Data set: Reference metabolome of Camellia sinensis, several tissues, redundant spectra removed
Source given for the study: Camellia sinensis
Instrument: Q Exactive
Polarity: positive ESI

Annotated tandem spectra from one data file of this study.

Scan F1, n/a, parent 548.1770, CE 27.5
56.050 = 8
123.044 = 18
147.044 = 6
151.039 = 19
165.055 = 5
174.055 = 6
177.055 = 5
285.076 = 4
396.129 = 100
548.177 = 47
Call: Ion formula probably C26H30NO12+.
Assigned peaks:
- 56.050 C3H6N+
- 123.044 C7H7O2+
- 147.044 C9H7O2+
- 151.039 C8H7O3+
- 165.055 C9H9O3+
- 174.055 C10H8NO2+
- 177.055 C10H9O3+
- 285.076 C16H13O5+
- 396.129 C18H22NO9+ (C8H8O3 lost)
- 548.177 C26H30NO12+ precursor

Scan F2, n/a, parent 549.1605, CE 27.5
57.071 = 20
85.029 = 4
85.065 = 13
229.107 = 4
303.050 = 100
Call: C26H29O13+; most likely C26H28O13 as [M+H]+. No structure assigned.
Assigned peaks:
- 57.071 C4H9+
- 85.029 C4H5O2+
- 85.065 C5H9O+
- 229.107 C11H17O5+
- 303.050 C15H11O7+

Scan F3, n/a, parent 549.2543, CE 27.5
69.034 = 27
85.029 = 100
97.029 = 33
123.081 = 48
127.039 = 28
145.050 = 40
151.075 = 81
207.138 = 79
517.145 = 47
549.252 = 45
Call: The ion is C25H41O13+.
Assigned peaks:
- 69.034 C4H5O+
- 85.029 C4H5O2+
- 97.029 C5H5O2+
- 123.081 C8H11O+
- 127.039 C6H7O3+
- 145.050 C6H9O4+
- 151.075 C9H11O2+
- 207.138 C13H19O2+
- 549.252 C25H41O13+ precursor

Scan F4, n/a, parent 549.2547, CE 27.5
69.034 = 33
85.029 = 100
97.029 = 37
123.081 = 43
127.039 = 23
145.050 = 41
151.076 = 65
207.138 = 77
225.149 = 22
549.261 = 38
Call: The ion is C25H41O13+.
Assigned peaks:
- 69.034 C4H5O+
- 85.029 C4H5O2+
- 97.029 C5H5O2+
- 123.081 C8H11O+
- 127.039 C6H7O3+
- 145.050 C6H9O4+
- 151.076 C9H11O2+
- 207.138 C13H19O2+
- 225.149 C13H21O3+
- 549.261 C25H41O13+ precursor

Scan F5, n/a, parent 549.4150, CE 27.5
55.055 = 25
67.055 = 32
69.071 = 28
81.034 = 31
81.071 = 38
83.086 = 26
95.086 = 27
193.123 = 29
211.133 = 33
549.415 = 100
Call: The ion is C33H57O6+.
Assigned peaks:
- 55.055 C4H7+
- 67.055 C5H7+
- 69.071 C5H9+
- 81.034 C5H5O+
- 81.071 C6H9+
- 83.086 C6H11+
- 95.086 C7H11+
- 193.123 C12H17O2+
- 211.133 C12H19O3+
- 549.415 C33H57O6+ precursor

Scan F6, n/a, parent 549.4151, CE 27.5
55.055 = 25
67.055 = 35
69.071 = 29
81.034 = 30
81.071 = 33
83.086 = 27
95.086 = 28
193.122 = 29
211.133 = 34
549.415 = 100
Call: The ion is C33H57O6+.
Assigned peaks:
- 55.055 C4H7+
- 67.055 C5H7+
- 69.071 C5H9+
- 81.034 C5H5O+
- 81.071 C6H9+
- 83.086 C6H11+
- 95.086 C7H11+
- 193.122 C12H17O2+
- 211.133 C12H19O3+
- 549.415 C33H57O6+ precursor

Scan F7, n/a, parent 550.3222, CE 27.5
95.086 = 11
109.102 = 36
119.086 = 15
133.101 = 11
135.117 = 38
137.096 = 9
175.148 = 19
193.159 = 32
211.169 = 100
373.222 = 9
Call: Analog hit: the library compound | CC1=CC(=O)CC(C)(C)C1CCC(C)OC1OC(COC2OCC(O)C(O)C2O)C(O)C(O)C1O | [M+NH4]+ | delta +28.0313 | +C2H4. Likely C26H44O11, observed as [M+NH4]+. The formula is firmer than the structure.
Assigned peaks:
- 95.086 C7H11+
- 109.102 C8H13+
- 119.086 C9H11+
- 133.101 C10H13+
- 135.117 C10H15+
- 137.096 C9H13O+
- 175.148 C13H19+
- 193.159 C13H21O+
- 211.169 C13H23O2+
- 373.222 C19H33O7+ (C7H15NO4 lost)

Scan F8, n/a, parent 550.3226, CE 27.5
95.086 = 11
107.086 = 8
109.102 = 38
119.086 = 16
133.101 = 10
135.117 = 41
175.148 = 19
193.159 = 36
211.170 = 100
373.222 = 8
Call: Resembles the [M+NH4]+ spectrum of a known compound (CC1=CC(=O)CC(C)(C)C1CCC(C)OC1OC(COC2OCC(O)C(O)C2O)C(O)C(O)C1O, m/z 522.2909); the precursor differs by +C2H4. So [M+NH4]+ of C26H44O11. Treat the relationship as a lead only.
Assigned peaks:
- 95.086 C7H11+
- 107.086 C8H11+
- 109.102 C8H13+
- 119.086 C9H11+
- 133.101 C10H13+
- 135.117 C10H15+
- 175.148 C13H19+
- 193.159 C13H21O+
- 211.170 C13H23O2+
- 373.222 C19H33O7+ (C7H15NO4 lost)
